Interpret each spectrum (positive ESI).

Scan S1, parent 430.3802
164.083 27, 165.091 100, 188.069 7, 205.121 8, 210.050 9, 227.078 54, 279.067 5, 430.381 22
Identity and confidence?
Not annotated. tR 1.0 min.

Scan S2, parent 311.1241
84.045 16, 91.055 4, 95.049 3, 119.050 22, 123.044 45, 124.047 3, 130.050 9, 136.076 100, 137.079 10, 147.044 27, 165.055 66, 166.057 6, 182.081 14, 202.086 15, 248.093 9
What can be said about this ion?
[M+H]+, C14H18N2O6, NC(CCC(O)=NC(Cc1ccc(O)cc1)C(=O)O)C(=O)O, Glutamyltyrosine [level 2] A positional isomer or stereoisomer could give the same spectrum. Belongs to Carboxylic acids and derivatives. tR 0.5 min.
Peak formulas, by exact mass: 248.093 = C13H14NO4+; 202.086 = C12H12NO2+; 182.081 = C9H12NO3+; 165.055 = C9H9O3+ (piece *C(Cc1ccc(O)cc1)C(=O)O); 147.044 = C9H7O2+; 136.076 = C8H10NO+ tyrosine immonium; 130.050 = C5H8NO3+; 123.044 = C7H7O2+; 119.050 = C8H7O+; 95.049 = C6H7O+ (piece *c1ccc(O)cc1); 91.055 = C7H7+ benzyl/tropylium; 84.045 = C4H6NO+

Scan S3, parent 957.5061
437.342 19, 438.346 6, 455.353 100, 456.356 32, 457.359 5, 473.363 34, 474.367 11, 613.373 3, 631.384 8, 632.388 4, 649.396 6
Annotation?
Likely formula C48H76O19 ([M+H]+, ion C48H77O19+). Estimated probability 0.98. tR 5.1 min.
Peak formulas, by exact mass: 649.396 = C36H57O10+; 631.384 = C36H55O9+; 473.363 = C30H49O4+; 455.353 = C30H47O3+; 437.342 = C30H45O2+

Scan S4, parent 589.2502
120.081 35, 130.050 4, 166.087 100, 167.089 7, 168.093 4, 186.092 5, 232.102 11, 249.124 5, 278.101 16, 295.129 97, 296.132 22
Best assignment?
Composition C28H37N4O10+; not identified further. Likely class: Carboxylic acids and derivatives. Estimated probability 1.00. tR 1.4 min.
Peak formulas, by exact mass: 295.129 = C14H19N2O5+; 249.124 = C13H17N2O3+; 186.092 = C12H12NO+; 166.087 = C9H12NO2+; 130.050 = C5H8NO3+; 120.081 = C8H10N+

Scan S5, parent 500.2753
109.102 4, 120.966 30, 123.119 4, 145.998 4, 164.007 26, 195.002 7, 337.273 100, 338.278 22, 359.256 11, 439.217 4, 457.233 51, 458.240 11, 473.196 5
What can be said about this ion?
Lipid LPE 18:2 (C23H44NO7P, [M+Na]+); chains and positions are not fixed. Estimated probability 0.92. tR 6.7 min.
Peak formulas, by exact mass: 457.233 = C21H39NaO7P+; 359.256 = C21H36NaO3+; 337.273 = C19H38NaO3+; 145.998 = C2H6NNaO3P+; 109.102 = C8H13+

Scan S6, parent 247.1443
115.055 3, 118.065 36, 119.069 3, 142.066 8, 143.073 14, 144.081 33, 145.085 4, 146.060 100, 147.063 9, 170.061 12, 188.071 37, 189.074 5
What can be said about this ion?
Composition C14H19N2O2+; not identified further. Likely class: Carboxylic acids and derivatives. Estimated probability 1.00. tR 1.2 min.
Peak formulas, by exact mass: 188.071 = C11H10NO2+; 170.061 = C11H8NO+; 146.060 = C9H8NO+; 144.081 = C10H10N+; 143.073 = C10H9N+•; 142.066 = C10H8N+; 118.065 = C8H8N+

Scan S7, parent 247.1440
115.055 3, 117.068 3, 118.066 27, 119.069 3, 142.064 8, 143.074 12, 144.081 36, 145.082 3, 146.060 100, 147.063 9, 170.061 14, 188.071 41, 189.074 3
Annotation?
Composition C14H19N2O2+; not identified further. Estimated probability 1.00. tR 1.2 min.
Peak formulas, by exact mass: 188.071 = C11H10NO2+; 170.061 = C11H8NO+; 146.060 = C9H8NO+; 144.081 = C10H10N+; 143.074 = C10H9N+•; 118.066 = C8H8N+

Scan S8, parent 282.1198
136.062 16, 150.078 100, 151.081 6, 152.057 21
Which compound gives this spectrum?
Composition C11H16N5O4+; not identified further. Likely class: Purine nucleosides. Estimated probability 1.00. tR 0.5 min.
Peak formulas, by exact mass: 152.057 = C5H6N5O+; 150.078 = C6H8N5+; 136.062 = C5H6N5+

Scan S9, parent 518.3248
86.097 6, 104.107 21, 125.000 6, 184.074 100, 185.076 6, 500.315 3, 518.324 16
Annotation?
Fragments are those of a lysophosphatidylcholine. Mass fits LPC 18:3, C26H48NO7P, as [M+H]+. The chain is known only by its carbons and double bonds. tR 6.5 min.
Peak formulas, by exact mass: 518.324 = C26H49NO7P+ precursor; 184.074 = C5H15NO4P+; 125.000 = C2H6O4P+; 104.107 = C5H14NO+; 86.097 = C5H12N+

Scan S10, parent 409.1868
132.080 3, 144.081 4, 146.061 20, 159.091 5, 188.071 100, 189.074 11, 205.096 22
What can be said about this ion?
Composition C22H25N4O4+; not identified further. Likely class: Indoles and derivatives. Estimated probability 0.99. tR 0.9 min.
Peak formulas, by exact mass: 188.071 = C11H10NO2+; 159.091 = C10H11N2+; 146.061 = C9H8NO+; 144.081 = C10H10N+
Candidates for C11H12N2O2 [2M+H]+, with the chance of each: Tryptophan, NC(Cc1c[nH]c2ccccc12)C(=O)O 0.30; something else 0.70

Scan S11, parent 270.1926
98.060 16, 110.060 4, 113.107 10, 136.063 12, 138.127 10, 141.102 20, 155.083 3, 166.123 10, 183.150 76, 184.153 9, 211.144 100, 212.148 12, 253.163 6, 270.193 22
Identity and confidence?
Likely formula C12H23N5O2 ([M+H]+, ion C12H24N5O2+). Likely class: Carboxylic acids and derivatives. Estimated probability 0.97. tR 0.7 min.
Peak formulas, by exact mass: 270.193 = C12H24N5O2+ precursor; 211.144 = C11H19N2O2+; 183.150 = C10H19N2O+; 166.123 = C10H16NO+; 141.102 = C7H13N2O+; 138.127 = C9H16N+; 136.063 = C5H6N5+; 113.107 = C6H13N2+; 98.060 = C5H8NO+
Candidates for C12H23N5O2 [M+H]+, with the chance of each: cyclo(L-Leu-Arg), CC(C)CC1NC(=O)C(CCCNC(=N)N)NC1=O 0.44; CCC(C)C1NC(=O)C(CCCNC(=N)N)NC1=O (in silico) 0.07; something else 0.49

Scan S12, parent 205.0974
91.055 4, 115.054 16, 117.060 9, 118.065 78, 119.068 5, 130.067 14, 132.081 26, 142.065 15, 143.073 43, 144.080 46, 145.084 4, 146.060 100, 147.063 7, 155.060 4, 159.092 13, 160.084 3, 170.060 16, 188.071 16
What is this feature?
Putatively Tryptophan (C11H12N2O2, [M+H]+): c1(CC(N)C(=O)O)c[nH]c2ccccc12. Compound class: Organoheterocyclic compounds / Indoles and derivatives. tR 0.8 min.
Peak formulas, by exact mass: 188.071 = C11H10NO2+; 170.060 = C11H8NO+; 159.092 = C10H11N2+ tryptophan immonium; 146.060 = C9H8NO+; 144.080 = C10H10N+; 143.073 = C10H9N+•; 142.065 = C10H8N+; 132.081 = C9H10N+ (piece *Cc1c[nH]c2ccccc12); 118.065 = C8H8N+ (piece *c1c[nH]c2ccccc12); 115.054 = C9H7+

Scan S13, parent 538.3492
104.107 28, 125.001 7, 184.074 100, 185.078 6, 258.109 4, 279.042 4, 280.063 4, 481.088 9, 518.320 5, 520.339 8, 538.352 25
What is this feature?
Likely formula C26H52NO8P ([M+H]+, ion C26H53NO8P+). Likely class: Glycerophospholipids. Estimated probability 0.98. tR 5.9 min.
Peak formulas, by exact mass: 538.352 = C26H53NO8P+ precursor; 520.339 = C26H51NO7P+; 184.074 = C5H15NO4P+; 125.001 = C2H6O4P+; 104.107 = C5H14NO+

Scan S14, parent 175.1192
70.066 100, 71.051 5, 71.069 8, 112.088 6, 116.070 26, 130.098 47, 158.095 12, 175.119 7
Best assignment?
[M+H]+ of Arginine (C6H14N4O2); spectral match. NC(N)=NCCCC(N)C(=O)O Isomers are not excluded. tR 0.3 min.
Peak formulas, by exact mass: 175.119 = C6H15N4O2+ precursor; 130.098 = C5H12N3O+; 116.070 = C5H10NO2+ (piece *CCCC(N)C(=O)O); 112.088 = C5H10N3+; 70.066 = C4H8N+

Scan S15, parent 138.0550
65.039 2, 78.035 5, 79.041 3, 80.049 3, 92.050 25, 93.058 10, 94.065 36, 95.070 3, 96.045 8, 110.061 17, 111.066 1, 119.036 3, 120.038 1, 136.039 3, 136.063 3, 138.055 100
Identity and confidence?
Composition C7H8NO2+; not identified further. Likely class: Pyridines and derivatives. Estimated probability 1.00. tR 0.3 min.
Peak formulas, by exact mass: 138.055 = C7H8NO2+ precursor; 110.061 = C6H8NO+; 96.045 = C5H6NO+; 94.065 = C6H8N+; 93.058 = C6H7N+•; 92.050 = C6H6N+; 80.049 = C5H6N+; 65.039 = C5H5+

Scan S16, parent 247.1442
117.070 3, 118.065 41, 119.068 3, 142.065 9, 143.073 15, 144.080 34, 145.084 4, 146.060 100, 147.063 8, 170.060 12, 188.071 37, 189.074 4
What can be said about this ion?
Composition C14H19N2O2+; not identified further. Likely class: Carboxylic acids and derivatives. Estimated probability 1.00. tR 1.3 min.
Peak formulas, by exact mass: 188.071 = C11H10NO2+; 170.060 = C11H8NO+; 146.060 = C9H8NO+; 144.080 = C10H10N+; 143.073 = C10H9N+•; 142.065 = C10H8N+; 118.065 = C8H8N+

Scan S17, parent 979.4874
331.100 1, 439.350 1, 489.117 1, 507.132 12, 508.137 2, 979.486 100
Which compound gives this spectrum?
Composition C48H76NaO19+; not identified further. Estimated probability 0.97. tR 5.2 min.
Peak formulas, by exact mass: 979.486 = C48H76NaO19+ precursor; 507.132 = C18H28NaO15+; 331.100 = C12H20NaO9+

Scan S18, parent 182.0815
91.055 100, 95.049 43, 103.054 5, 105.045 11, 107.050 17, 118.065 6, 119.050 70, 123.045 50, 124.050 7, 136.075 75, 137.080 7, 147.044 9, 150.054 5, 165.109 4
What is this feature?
Putatively Tyrosine (C9H11NO3, [M+H]+): NC(Cc1ccc(O)cc1)C(=O)O. Class: Carboxylic acids and derivatives. tR 0.4 min.
Peak formulas, by exact mass: 147.044 = C9H7O2+; 136.075 = C8H10NO+ tyrosine immonium; 123.045 = C7H7O2+; 119.050 = C8H7O+; 118.065 = C8H8N+; 103.054 = C8H7+; 95.049 = C6H7O+ (piece *c1ccc(O)cc1); 91.055 = C7H7+ benzyl/tropylium

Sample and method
Source given for the study: food metagenome
Mass spectrometer: maXis
This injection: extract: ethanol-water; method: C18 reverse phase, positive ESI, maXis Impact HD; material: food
Dataset: GFOP - Food - Plate1-26;28
Tags: Food, Global FoodOmics, GFOP, Beverage
